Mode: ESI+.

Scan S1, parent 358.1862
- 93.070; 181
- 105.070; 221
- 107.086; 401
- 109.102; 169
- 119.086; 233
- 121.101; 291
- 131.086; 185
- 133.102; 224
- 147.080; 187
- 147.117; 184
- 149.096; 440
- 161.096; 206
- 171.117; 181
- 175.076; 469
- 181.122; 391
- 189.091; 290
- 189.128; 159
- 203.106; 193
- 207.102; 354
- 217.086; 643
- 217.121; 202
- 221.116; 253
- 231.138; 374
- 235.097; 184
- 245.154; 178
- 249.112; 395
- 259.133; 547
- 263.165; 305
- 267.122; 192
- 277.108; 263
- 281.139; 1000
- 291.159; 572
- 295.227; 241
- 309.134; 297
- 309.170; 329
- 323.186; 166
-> C17H28NO7+; most likely C17H24O7 as [M+NH4]+. No structure assigned. Estimated probability 0.94. It comes off at 565 s.
Annotated peaks: 309.134 C16H21O6+ (loss of CH7NO); 281.139 C15H21O5+ (loss of C2H7NO2); 277.108 C15H17O5+ (loss of C2H11NO2); 263.165 C16H23O3+ (loss of CH5NO4); 245.154 C16H21O2+; 231.138 C15H19O2+; 207.102 C12H15O3+; 189.128 C13H17O+; 189.091 C12H13O2+; 181.122 C11H17O2+; 175.076 C11H11O2+; 171.117 C13H15+; 161.096 C11H13O+; 149.096 C10H13O+; 147.117 C11H15+; 147.080 C10H11O+; 133.102 C10H13+; 131.086 C10H11+; 121.101 C9H13+; 119.086 C9H11+; 109.102 C8H13+; 107.086 C8H11+; 105.070 C8H9+; 93.070 C7H9+

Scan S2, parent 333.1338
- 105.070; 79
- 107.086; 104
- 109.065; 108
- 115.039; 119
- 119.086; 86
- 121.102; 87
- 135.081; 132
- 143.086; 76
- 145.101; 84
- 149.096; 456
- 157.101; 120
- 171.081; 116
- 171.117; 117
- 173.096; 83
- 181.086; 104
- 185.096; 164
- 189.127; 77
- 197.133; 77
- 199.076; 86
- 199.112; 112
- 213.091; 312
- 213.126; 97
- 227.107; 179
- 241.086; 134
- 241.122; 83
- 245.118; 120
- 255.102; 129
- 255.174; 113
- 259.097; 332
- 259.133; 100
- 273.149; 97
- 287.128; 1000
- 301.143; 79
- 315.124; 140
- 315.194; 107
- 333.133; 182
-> C18H21O6+; most likely C18H20O6 as [M+H]+. No structure assigned. Estimated probability 0.86. It comes off at 567 s.
Annotated peaks: 333.133 precursor; 315.124 C18H19O5+ (loss of H2O); 287.128 C17H19O4+ (loss of CH2O2); 259.133 C16H19O3+ (loss of C2H2O3); 259.097 C15H15O4+ (loss of C3H6O2); 255.102 C16H15O3+ (loss of C2H6O3); 245.118 C15H17O3+ (loss of C3H4O3); 241.122 C16H17O2+ (loss of C2H4O4); 241.086 C15H13O3+ (loss of C3H8O3); 227.107 C15H15O2+; 213.091 C14H13O2+; 199.112 C14H15O+; 199.076 C13H11O2+; 197.133 C15H17+; 189.127 C13H17O+; 185.096 C13H13O+; 181.086 C10H13O3+; 173.096 C12H13O+; 171.117 C13H15+; 171.081 C12H11O+; 157.101 C12H13+; 149.096 C10H13O+; 145.101 C11H13+; 143.086 C11H11+; 135.081 C9H11O+; 121.102 C9H13+; 119.086 C9H11+; 115.039 C5H7O3+; 109.065 C7H9O+; 107.086 C8H11+; 105.070 C8H9+

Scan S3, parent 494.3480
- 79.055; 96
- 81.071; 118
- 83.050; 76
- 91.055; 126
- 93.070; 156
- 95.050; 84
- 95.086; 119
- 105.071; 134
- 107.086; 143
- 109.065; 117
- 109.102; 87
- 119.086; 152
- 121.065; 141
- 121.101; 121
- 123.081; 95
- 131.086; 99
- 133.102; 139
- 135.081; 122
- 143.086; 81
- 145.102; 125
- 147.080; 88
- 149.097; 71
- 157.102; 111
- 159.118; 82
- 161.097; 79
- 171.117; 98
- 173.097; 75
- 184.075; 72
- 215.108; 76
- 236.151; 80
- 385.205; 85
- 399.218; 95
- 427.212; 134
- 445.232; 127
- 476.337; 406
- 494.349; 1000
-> Ion formula C28H48NO6+; adduct and structure open. Estimated probability 0.91. It comes off at 581 s.
Annotated peaks: 494.349 precursor; 476.337 C28H46NO5+ (loss of H2O); 236.151 C10H22NO5+; 215.108 C14H15O2+; 184.075 C9H12O4+•; 173.097 C12H13O+; 171.117 C13H15+; 161.097 C11H13O+; 159.118 C12H15+; 157.102 C12H13+; 149.097 C10H13O+; 147.080 C10H11O+; 145.102 C11H13+; 143.086 C11H11+; 135.081 C9H11O+; 133.102 C10H13+; 131.086 C10H11+; 123.081 C8H11O+; 121.101 C9H13+; 121.065 C8H9O+; 119.086 C9H11+; 109.102 C8H13+; 109.065 C7H9O+; 107.086 C8H11+; 105.071 C8H9+; 95.086 C7H11+; 95.050 C6H7O+; 93.070 C7H9+; 91.055 C7H7+; 83.050 C5H7O+; 81.071 C6H9+; 79.055 C6H7+

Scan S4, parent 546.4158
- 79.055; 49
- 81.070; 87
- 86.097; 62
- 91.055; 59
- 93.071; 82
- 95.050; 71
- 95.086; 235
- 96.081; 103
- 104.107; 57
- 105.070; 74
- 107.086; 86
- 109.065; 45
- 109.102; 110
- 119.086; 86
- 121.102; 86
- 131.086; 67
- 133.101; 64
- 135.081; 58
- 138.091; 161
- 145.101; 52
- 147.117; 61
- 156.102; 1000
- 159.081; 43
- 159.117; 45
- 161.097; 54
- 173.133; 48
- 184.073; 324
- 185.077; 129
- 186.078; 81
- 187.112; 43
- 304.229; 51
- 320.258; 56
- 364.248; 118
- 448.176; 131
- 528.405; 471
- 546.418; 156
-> Level 4: C33H56NO5+. It comes off at 592 s.
Annotated peaks: 546.418 precursor; 528.405 C33H54NO4+ (loss of H2O); 304.229 C19H30NO2+; 187.112 C13H15O+; 184.073 C9H12O4+•; 173.133 C13H17+; 161.097 C11H13O+; 159.117 C12H15+; 159.081 C11H11O+; 156.102 C8H14NO2+; 147.117 C11H15+; 145.101 C11H13+; 138.091 C8H12NO+; 135.081 C9H11O+; 133.101 C10H13+; 131.086 C10H11+; 121.102 C9H13+; 119.086 C9H11+; 109.102 C8H13+; 109.065 C7H9O+; 107.086 C8H11+; 105.070 C8H9+; 104.107 C5H14NO+; 96.081 C6H10N+; 95.086 C7H11+; 95.050 C6H7O+; 93.071 C7H9+; 91.055 C7H7+; 86.097 C5H12N+; 81.070 C6H9+; 79.055 C6H7+

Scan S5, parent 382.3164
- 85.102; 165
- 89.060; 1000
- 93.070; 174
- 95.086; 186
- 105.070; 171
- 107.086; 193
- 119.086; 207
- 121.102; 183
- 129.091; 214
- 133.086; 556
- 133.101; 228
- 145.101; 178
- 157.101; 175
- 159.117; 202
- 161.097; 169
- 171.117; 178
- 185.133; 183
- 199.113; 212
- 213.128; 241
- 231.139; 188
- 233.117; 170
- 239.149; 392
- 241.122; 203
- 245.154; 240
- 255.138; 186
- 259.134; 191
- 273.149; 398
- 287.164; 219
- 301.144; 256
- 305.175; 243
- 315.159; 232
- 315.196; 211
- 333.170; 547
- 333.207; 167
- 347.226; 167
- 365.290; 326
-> C19H44NO6+; most likely C19H40O6 as [M+NH4]+. No structure assigned. Class: Organooxygen compounds. Estimated probability 0.97. It comes off at 602 s.
Annotated peaks: 239.149 C10H23O6+; 185.133 C14H17+; 171.117 C13H15+; 161.097 C11H13O+; 159.117 C12H15+; 157.101 C12H13+; 145.101 C11H13+; 133.101 C10H13+; 133.086 C6H13O3+; 129.091 C7H13O2+; 121.102 C9H13+; 119.086 C9H11+; 107.086 C8H11+; 105.070 C8H9+; 95.086 C7H11+; 93.070 C7H9+; 89.060 C4H9O2+; 85.102 C6H13+
Chance of each structure for C19H40O6 [M+NH4]+: 3,6,9,12,15-Pentaoxatetracosan-1-ol, CCCCCCCCCOCCOCCOCCOCCOCCO 0.18; something else 0.82

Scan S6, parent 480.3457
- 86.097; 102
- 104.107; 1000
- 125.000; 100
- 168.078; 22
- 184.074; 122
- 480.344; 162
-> Ion formula C24H51NO6P+; adduct and structure open. Estimated probability 1.00. It comes off at 610 s.
Annotated peaks: 480.344 precursor; 184.074 C5H15NO4P+; 125.000 C2H6O4P+; 104.107 C5H14NO+; 86.097 C5H12N+

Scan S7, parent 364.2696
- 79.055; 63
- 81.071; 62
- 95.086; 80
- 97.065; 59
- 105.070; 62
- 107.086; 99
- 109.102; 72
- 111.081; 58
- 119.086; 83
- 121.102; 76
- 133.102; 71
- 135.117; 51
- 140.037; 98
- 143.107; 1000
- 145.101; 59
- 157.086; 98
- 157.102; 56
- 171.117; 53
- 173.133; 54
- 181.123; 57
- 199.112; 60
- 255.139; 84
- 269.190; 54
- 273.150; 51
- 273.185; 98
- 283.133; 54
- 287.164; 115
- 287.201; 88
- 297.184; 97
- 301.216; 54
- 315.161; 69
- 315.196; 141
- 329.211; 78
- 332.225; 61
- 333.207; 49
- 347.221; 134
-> C18H38NO6+; most likely C18H34O6 as [M+NH4]+. No structure assigned. Estimated probability 0.90. It comes off at 628 s.
Annotated peaks: 199.112 C14H15O+; 181.123 C11H17O2+; 173.133 C13H17+; 171.117 C13H15+; 157.102 C12H13+; 157.086 C8H13O3+; 145.101 C11H13+; 143.107 C8H15O2+; 135.117 C10H15+; 133.102 C10H13+; 121.102 C9H13+; 119.086 C9H11+; 111.081 C7H11O+; 109.102 C8H13+; 107.086 C8H11+; 105.070 C8H9+; 97.065 C6H9O+; 95.086 C7H11+; 81.071 C6H9+; 79.055 C6H7+

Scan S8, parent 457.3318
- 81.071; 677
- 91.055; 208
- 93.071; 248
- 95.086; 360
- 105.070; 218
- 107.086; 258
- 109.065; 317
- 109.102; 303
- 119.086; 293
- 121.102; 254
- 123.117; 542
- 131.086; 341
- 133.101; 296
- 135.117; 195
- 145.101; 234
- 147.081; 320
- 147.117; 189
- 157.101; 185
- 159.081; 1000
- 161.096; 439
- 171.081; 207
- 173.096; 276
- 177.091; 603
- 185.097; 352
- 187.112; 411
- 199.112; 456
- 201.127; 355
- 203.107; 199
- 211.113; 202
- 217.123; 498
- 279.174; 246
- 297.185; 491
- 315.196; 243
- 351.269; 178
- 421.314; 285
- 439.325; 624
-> Ion formula C29H45O4+; adduct and structure open. Estimated probability 1.00. It comes off at 636 s.
Annotated peaks: 351.269 C25H35O+; 315.196 C20H27O3+; 217.123 C14H17O2+; 211.113 C15H15O+; 203.107 C13H15O2+; 201.127 C14H17O+; 199.112 C14H15O+; 187.112 C13H15O+; 185.097 C13H13O+; 177.091 C11H13O2+; 173.096 C12H13O+; 171.081 C12H11O+; 161.096 C11H13O+; 159.081 C11H11O+; 157.101 C12H13+; 147.117 C11H15+; 147.081 C10H11O+; 145.101 C11H13+; 135.117 C10H15+; 133.101 C10H13+; 131.086 C10H11+; 123.117 C9H15+; 121.102 C9H13+; 119.086 C9H11+; 109.102 C8H13+; 109.065 C7H9O+; 107.086 C8H11+; 105.070 C8H9+; 95.086 C7H11+; 93.071 C7H9+; 91.055 C7H7+; 81.071 C6H9+

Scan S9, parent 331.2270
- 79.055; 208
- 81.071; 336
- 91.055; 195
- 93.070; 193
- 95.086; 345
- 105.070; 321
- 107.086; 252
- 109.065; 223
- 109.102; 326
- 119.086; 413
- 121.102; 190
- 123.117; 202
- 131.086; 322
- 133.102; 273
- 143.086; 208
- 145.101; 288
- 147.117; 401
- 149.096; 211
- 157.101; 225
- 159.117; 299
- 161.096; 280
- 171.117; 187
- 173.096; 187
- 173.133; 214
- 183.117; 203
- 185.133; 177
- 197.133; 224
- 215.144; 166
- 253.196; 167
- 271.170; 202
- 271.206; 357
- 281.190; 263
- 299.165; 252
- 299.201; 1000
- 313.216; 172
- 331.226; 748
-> Ion formula C21H31O3+; adduct and structure open. Estimated probability 1.00. It comes off at 642 s.
Annotated peaks: 331.226 precursor; 299.201 C20H27O2+ (loss of CH4O); 281.190 C20H25O+ (loss of CH6O2); 271.206 C19H27O+ (loss of C2H4O2); 271.170 C18H23O2+ (loss of C3H8O); 253.196 C19H25+ (loss of C2H6O3); 215.144 C15H19O+; 197.133 C15H17+; 185.133 C14H17+; 183.117 C14H15+; 173.133 C13H17+; 173.096 C12H13O+; 171.117 C13H15+; 161.096 C11H13O+; 159.117 C12H15+; 157.101 C12H13+; 149.096 C10H13O+; 147.117 C11H15+; 145.101 C11H13+; 143.086 C11H11+; 133.102 C10H13+; 131.086 C10H11+; 123.117 C9H15+; 121.102 C9H13+; 119.086 C9H11+; 109.102 C8H13+; 109.065 C7H9O+; 107.086 C8H11+; 105.070 C8H9+; 95.086 C7H11+; 93.070 C7H9+; 91.055 C7H7+; 81.071 C6H9+; 79.055 C6H7+

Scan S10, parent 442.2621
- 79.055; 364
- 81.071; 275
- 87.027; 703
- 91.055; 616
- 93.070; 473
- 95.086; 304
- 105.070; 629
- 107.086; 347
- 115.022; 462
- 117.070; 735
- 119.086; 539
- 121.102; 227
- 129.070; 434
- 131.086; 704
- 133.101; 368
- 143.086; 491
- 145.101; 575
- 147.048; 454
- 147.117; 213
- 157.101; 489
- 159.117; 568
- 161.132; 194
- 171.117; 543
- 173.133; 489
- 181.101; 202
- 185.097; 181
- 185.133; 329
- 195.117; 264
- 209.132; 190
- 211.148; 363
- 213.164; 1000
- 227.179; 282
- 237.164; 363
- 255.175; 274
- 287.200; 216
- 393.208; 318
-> C23H40NO5S+; most likely C23H36O5S as [M+NH4]+. No structure assigned. Estimated probability 0.73. It comes off at 645 s.
Annotated peaks: 237.164 C18H21+; 227.179 C17H23+; 213.164 C16H21+; 211.148 C16H19+; 209.132 C16H17+; 195.117 C15H15+; 185.133 C14H17+; 185.097 C13H13O+; 181.101 C14H13+; 173.133 C13H17+; 171.117 C13H15+; 161.132 C12H17+; 159.117 C12H15+; 157.101 C12H13+; 147.117 C11H15+; 147.048 C6H11O2S+; 145.101 C11H13+; 143.086 C11H11+; 133.101 C10H13+; 131.086 C10H11+; 129.070 C10H9+; 121.102 C9H13+; 119.086 C9H11+; 117.070 C9H9+; 115.022 C5H7OS+; 107.086 C8H11+; 105.070 C8H9+; 95.086 C7H11+; 93.070 C7H9+; 91.055 C7H7+; 87.027 C4H7S+; 81.071 C6H9+; 79.055 C6H7+

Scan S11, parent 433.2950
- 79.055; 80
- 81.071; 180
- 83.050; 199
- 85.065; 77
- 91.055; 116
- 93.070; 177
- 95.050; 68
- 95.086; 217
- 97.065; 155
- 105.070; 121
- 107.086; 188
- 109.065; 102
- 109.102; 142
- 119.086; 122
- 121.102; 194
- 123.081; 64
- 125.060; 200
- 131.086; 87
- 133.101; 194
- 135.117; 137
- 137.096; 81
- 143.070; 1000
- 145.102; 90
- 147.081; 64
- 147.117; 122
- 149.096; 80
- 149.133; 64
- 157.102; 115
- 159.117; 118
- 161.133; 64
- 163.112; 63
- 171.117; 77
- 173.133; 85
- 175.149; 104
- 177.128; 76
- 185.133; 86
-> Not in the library, but it fragments like testosterone 4-methylvalerate (CC(C)CCC(=O)OC1CCC2C3CCC4=CC(=O)CCC4(C)C3CCC12C) offset by +46.0055 = +CH2O2. Likely C26H40O5, observed as [M+H]+. The formula is firmer than the structure. It comes off at 646 s.
Annotated peaks: 185.133 C14H17+; 177.128 C12H17O+; 175.149 C13H19+; 173.133 C13H17+; 171.117 C13H15+; 163.112 C11H15O+; 161.133 C12H17+; 159.117 C12H15+; 157.102 C12H13+; 149.096 C10H13O+; 147.117 C11H15+; 145.102 C11H13+; 143.070 C7H11O3+; 135.117 C10H15+; 133.101 C10H13+; 131.086 C10H11+; 125.060 C7H9O2+; 123.081 C8H11O+; 121.102 C9H13+; 119.086 C9H11+; 109.065 C7H9O+; 107.086 C8H11+; 105.070 C8H9+; 97.065 C6H9O+; 95.086 C7H11+; 93.070 C7H9+; 91.055 C7H7+; 83.050 C5H7O+; 81.071 C6H9+; 79.055 C6H7+

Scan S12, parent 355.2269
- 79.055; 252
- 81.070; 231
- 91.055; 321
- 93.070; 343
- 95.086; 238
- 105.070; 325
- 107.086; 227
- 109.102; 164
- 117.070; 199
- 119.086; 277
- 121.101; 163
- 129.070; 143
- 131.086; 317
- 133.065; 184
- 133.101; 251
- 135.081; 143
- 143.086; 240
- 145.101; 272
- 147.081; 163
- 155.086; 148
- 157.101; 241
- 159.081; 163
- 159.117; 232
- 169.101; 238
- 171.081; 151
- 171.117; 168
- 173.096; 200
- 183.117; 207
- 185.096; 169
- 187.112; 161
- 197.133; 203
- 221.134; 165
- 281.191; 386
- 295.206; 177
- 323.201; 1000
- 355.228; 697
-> Ion formula C23H31O3+; adduct and structure open. Estimated probability 1.00. It comes off at 647 s.
Annotated peaks: 355.228 precursor; 323.201 C22H27O2+ (loss of CH4O); 295.206 C21H27O+ (loss of C2H4O2); 281.191 C20H25O+ (loss of C3H6O2); 197.133 C15H17+; 187.112 C13H15O+; 185.096 C13H13O+; 183.117 C14H15+; 173.096 C12H13O+; 171.117 C13H15+; 171.081 C12H11O+; 169.101 C13H13+; 159.117 C12H15+; 159.081 C11H11O+; 157.101 C12H13+; 155.086 C12H11+; 147.081 C10H11O+; 145.101 C11H13+; 143.086 C11H11+; 135.081 C9H11O+; 133.101 C10H13+; 133.065 C9H9O+; 131.086 C10H11+; 129.070 C10H9+; 121.101 C9H13+; 119.086 C9H11+; 117.070 C9H9+; 109.102 C8H13+; 107.086 C8H11+; 105.070 C8H9+; 95.086 C7H11+; 93.070 C7H9+; 91.055 C7H7+; 81.070 C6H9+; 79.055 C6H7+

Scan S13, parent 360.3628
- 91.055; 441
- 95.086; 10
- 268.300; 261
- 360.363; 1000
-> Ion formula C25H46N+; adduct and structure open. Class: Benzene and substituted derivatives. Estimated probability 1.00. It comes off at 649 s.
Annotated peaks: 360.363 precursor; 268.300 C18H38N+ (loss of C7H8); 91.055 C7H7+

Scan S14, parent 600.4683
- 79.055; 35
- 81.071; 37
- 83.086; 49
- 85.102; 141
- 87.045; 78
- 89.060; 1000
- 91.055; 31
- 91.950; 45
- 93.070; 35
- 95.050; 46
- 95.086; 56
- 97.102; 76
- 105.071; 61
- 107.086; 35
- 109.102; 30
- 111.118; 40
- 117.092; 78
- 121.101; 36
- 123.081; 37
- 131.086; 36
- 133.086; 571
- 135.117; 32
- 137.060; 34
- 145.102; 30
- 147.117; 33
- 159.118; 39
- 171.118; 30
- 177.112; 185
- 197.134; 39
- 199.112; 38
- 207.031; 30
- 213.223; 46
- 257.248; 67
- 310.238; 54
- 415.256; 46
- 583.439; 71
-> [M+NH4]+ of C30H62O10: Polidocanol, CCCCCCCCCCCCOCCOCCOCCOCCOCCOCCOCCOCCOCCO, or an isomer much like it. Estimated probability 0.91. It comes off at 649 s.
Annotated peaks: 415.256 C18H39O10+; 310.238 C18H32NO3+; 257.248 C16H33O2+; 213.223 C14H29O+; 177.112 C8H17O4+; 133.086 C6H13O3+; 117.092 C6H13O2+; 111.118 C8H15+; 105.071 C8H9+; 97.102 C7H13+; 95.086 C7H11+; 95.050 C6H7O+; 89.060 C4H9O2+; 87.045 C4H7O2+; 85.102 C6H13+; 83.086 C6H11+
Chance of each structure for C30H62O10 [M+NH4]+: Polidocanol, CCCCCCCCCCCCOCCOCCOCCOCCOCCOCCOCCOCCOCCO 0.27; something else 0.73

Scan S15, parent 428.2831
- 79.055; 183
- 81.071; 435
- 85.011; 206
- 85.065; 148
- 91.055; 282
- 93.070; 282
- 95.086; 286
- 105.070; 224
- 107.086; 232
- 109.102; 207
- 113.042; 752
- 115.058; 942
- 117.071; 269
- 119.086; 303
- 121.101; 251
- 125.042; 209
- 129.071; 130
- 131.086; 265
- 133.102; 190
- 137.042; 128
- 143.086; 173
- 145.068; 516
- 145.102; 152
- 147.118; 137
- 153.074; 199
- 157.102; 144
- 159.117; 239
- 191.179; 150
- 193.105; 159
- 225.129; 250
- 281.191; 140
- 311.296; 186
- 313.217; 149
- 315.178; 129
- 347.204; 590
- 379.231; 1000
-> C23H42NO4S+; most likely C23H38O4S as [M+NH4]+. No structure assigned. Estimated probability 0.96. It comes off at 656 s.
Annotated peaks: 379.231 C22H35O3S+ (loss of CH7NO); 347.204 C21H31O2S+ (loss of C2H11NO2); 315.178 C20H27OS+; 313.217 C21H29O2+; 311.296 C20H39O2+; 281.191 C20H25O+; 193.105 C12H17S+; 191.179 C14H23+; 159.117 C12H15+; 157.102 C12H13+; 153.074 C9H13S+; 147.118 C11H15+; 145.102 C11H13+; 145.068 C7H13OS+; 143.086 C11H11+; 137.042 C8H9S+; 133.102 C10H13+; 131.086 C10H11+; 129.071 C10H9+; 125.042 C7H9S+; 121.101 C9H13+; 119.086 C9H11+; 117.071 C9H9+; 115.058 C6H11S+; 113.042 C6H9S+; 109.102 C8H13+; 107.086 C8H11+; 105.070 C8H9+; 95.086 C7H11+; 93.070 C7H9+; 91.055 C7H7+; 85.065 C5H9O+; 85.011 C4H5S+; 81.071 C6H9+; 79.055 C6H7+

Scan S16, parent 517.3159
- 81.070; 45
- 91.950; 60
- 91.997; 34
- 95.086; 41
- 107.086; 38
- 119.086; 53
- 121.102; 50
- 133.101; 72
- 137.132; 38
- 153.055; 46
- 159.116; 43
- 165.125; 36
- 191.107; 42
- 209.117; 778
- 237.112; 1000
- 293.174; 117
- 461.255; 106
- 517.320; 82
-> Ion formula C30H45O7+; adduct and structure open. Estimated probability 0.99. It comes off at 662 s.
Annotated peaks: 517.320 precursor; 461.255 C26H37O7+ (loss of C4H8); 237.112 C13H17O4+; 209.117 C12H17O3+; 191.107 C12H15O2+; 153.055 C8H9O3+; 133.101 C10H13+; 121.102 C9H13+; 119.086 C9H11+; 95.086 C7H11+; 81.070 C6H9+

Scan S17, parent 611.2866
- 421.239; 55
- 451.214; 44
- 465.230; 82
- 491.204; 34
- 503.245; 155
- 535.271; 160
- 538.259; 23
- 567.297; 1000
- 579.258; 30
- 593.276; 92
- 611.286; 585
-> C35H39N4O6+; most likely C35H38N4O6 as [M+H]+. No structure assigned. Estimated probability 0.98. It comes off at 676 s.
Annotated peaks: 611.286 precursor; 567.297 C34H39N4O4+ (loss of CO2); 535.271 C33H35N4O3+ (loss of C2H4O3); 465.230 C29H29N4O2+
Chance of each structure for C35H38N4O6 [M+H]+: CCC1c2cc3[nH]c4c(c3C)C(=O)C(C(=O)O)c4c3nc(cc4[nH]c(cc(n2)C1C)c(C(C)=O)c4C)C(C)C3CCC(=O)OC 0.19; CCC1c2cc3[nH]c4c(c3C)C(=O)C(C(=O)OC)c4c3nc(cc4[nH]c(cc(n2)C1C)c(C(C)=O)c4C)C(C)C3CCC(=O)O 0.04; something else 0.77

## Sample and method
Source given for the study: environmental samples
Mass spectrometer: Q Exactive
Study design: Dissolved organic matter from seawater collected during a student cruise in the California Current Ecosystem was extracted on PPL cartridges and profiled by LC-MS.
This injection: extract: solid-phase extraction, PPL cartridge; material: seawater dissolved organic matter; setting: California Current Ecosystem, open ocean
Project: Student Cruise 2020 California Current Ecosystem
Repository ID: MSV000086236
